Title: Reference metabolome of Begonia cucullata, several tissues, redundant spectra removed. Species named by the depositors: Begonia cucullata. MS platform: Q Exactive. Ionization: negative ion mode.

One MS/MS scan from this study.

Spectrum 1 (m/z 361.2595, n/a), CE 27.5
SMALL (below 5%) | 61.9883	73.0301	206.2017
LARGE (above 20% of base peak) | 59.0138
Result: Composition C19H37O6-; not identified further.
Peak assignments: 59.0138 C2H3O2-
